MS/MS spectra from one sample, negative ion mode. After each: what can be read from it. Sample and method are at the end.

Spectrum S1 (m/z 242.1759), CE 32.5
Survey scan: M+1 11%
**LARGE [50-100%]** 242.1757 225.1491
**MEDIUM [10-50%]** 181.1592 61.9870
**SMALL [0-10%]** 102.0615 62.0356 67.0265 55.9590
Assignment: Composition C13H24NO3-; not identified further. Likely class: Fatty Acyls. Observed at 25 s.
Peak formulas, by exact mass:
  242.1757 precursor
  225.1491 C13H21O3- (NH3 lost)
  181.1592 C12H21O- (CH3NO2 lost)

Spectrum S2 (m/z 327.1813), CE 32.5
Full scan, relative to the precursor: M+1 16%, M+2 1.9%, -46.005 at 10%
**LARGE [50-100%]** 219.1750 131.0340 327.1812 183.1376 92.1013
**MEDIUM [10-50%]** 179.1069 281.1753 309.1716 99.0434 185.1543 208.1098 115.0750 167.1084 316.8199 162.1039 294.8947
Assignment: Composition C17H27O6-; not identified further. Observed at 31 s.
Peak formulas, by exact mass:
  327.1812 precursor
  281.1753 C16H25O4- (CH2O2 lost)
  219.1750 C15H23O-
  208.1098 C12H16O3-•
  185.1543 C11H21O2-
  183.1376 C11H19O2-
  179.1069 C11H15O2-
  162.1039 C11H14O-•
  131.0340 C5H7O4-
  115.0750 C6H11O2-

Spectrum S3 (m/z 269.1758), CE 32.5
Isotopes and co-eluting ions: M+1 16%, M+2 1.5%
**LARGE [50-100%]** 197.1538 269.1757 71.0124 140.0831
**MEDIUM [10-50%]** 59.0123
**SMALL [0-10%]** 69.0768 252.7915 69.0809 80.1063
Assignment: Composition C15H25O4-; not identified further. Observed at 31 s.
Peak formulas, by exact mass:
  269.1757 precursor
  197.1538 C12H21O2- (C3H4O2 lost)

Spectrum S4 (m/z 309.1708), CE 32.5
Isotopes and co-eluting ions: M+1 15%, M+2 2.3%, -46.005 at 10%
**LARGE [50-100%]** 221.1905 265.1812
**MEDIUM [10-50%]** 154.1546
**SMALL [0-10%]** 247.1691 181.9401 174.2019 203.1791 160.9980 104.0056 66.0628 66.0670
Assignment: Composition C17H25O5-; not identified further. Observed at 35 s.
Peak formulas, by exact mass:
  247.1691 C16H23O2- (CH2O3 lost)
  221.1905 C15H25O- (C2O4 lost)
  203.1791 C15H23-

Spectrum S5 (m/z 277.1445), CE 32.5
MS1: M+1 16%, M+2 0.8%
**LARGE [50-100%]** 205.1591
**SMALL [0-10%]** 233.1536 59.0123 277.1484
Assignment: Likely formula C16H22O4 ([M-H]-, ion C16H21O4-). Observed at 37 s.
Possible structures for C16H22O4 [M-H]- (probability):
  CC1(C)CCCC2(C)C3C(=CCC12)C(=O)OC3OC=O (0.12)
  Octyl hydrogen phthalate, CCCCCCCCOC(=O)c1ccccc1C(=O)O (0.03)
  CC1=C(C(=O)C(=O)O)C(C)(C=O)CC2CC(C)(C)CC12 (0.03)
  something else (0.82)
Peak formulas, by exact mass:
  233.1536 C15H21O2- (CO2 lost)
  205.1591 C14H21O- (C2O3 lost)

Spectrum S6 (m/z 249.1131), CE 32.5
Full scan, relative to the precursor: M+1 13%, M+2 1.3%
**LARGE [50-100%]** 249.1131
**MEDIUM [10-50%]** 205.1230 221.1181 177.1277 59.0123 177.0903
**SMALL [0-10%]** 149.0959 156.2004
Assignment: Likely formula C14H18O4 ([M-H]-, ion C14H17O4-). Observed at 57 s.
Possible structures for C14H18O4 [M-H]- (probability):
  CC1=C(C)C2(C)OC1(C)C1(C)C(=O)OC(=O)C21C (0.06)
  CC1(C)CC2(C)C(=O)OC3OC(=O)C4CCC1C342 (0.06)
  C=C1C(=O)OC2C1CCC1(C)COC(=O)C(C)C21 (0.04)
  CCC12CCC(=O)C(CCC(=O)O)=C1CCC2=O (0.03)
  something else (0.81)
Peak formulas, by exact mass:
  249.1131 precursor
  221.1181 C13H17O3- (CO lost)
  205.1230 C13H17O2- (CO2 lost)
  177.1277 C12H17O- (C2O3 lost)
  177.0903 C11H13O2- (C3H4O2 lost)
  149.0959 C10H13O-

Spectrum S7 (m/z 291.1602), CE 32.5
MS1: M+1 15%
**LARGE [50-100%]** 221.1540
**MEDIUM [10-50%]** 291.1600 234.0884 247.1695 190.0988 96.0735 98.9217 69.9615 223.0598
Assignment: Likely formula C17H24O4 ([M-H]-, ion C17H23O4-). Observed at 62 s.
Peak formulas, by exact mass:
  291.1600 precursor
  247.1695 C16H23O2- (CO2 lost)
  234.0884 C13H14O4-•
  221.1540 C14H21O2- (C3H2O2 lost)
  190.0988 C12H14O2-•

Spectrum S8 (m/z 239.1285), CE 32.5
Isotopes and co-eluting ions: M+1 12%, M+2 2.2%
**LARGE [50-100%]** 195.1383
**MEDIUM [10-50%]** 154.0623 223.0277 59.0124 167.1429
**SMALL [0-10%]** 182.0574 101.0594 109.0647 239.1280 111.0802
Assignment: Likely formula C13H20O4 ([M-H]-, ion C13H19O4-). Observed at 65 s.
Possible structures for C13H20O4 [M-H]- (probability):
  CC(C)CC(=O)C1=C(O)C(CC(C)C)OC1=O (0.07)
  CC(C)(C)C(=O)C1(O)OC(=O)C=C1C(C)(C)C (in silico) (0.07)
  something else (0.86)
Peak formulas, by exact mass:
  239.1280 precursor
  195.1383 C12H19O2- (CO2 lost)
  167.1429 C11H19O- (C2O3 lost)
  154.0623 C8H10O3-•
  111.0802 C7H11O-
  109.0647 C7H9O-
  101.0594 C5H9O2-

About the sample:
Organism: Homo sapiens
Instrument: Thermo Q Exactive Orbitrap
Material: cultured CD34+-derived reticulocytes
Extract: MeOH:MeCN:H2O (5:3:2)
Method: lipidomics, negative mode
Study: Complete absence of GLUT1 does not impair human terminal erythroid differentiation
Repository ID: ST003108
